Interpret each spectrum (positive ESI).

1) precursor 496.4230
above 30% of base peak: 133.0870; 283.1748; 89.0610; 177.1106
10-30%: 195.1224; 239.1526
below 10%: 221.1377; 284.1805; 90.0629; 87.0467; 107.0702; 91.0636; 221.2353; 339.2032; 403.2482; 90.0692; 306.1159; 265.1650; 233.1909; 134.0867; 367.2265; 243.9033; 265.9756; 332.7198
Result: Likely formula C26H54O7 ([M+NH4]+, ion C26H58NO7+). Confidence 0.91. RT = 7.1 min.
Fragment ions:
- 195.1224 = C8H19O5+
- 283.1748 = C12H27O7+
Ranked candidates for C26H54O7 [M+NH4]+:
- 30% 3,6,9,12,15,18-Hexaoxadotriacontan-1-ol, CCCCCCCCCCCCCCOCCOCCOCCOCCOCCOCCO
- 7% CCCCCCCCCCCCC(C)OCCOCCOCCOCCOCCOCCO (in silico)
- 63% none of these

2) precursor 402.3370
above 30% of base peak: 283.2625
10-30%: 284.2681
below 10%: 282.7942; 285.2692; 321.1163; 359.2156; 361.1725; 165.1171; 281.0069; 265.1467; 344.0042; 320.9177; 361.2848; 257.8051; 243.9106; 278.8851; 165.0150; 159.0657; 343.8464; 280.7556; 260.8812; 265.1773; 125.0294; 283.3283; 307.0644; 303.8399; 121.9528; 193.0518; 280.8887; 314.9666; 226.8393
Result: The ion is C26H44NO2+. Class: Steroids and steroid derivatives. Confidence 0.96. RT = 5.5 min.
Fragment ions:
- 283.2625 = C18H35O2+

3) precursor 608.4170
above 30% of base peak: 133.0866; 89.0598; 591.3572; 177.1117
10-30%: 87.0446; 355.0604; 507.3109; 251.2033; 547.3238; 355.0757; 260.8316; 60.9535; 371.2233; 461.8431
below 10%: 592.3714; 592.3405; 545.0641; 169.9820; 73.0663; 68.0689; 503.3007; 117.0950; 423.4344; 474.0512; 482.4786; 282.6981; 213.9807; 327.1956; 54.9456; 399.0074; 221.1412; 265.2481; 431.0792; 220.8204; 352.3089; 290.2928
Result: The ion is C34H58NO8+. Confidence 0.97. RT = 3.3 min.
Fragment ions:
- 87.0446 = C4H7O2+
- 327.1956 = C21H27O3+

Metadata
Acquired on: Xevo TQ MS
Sample metadata: run type: blank
Project: L psaliote H35 pure compared on three substrates
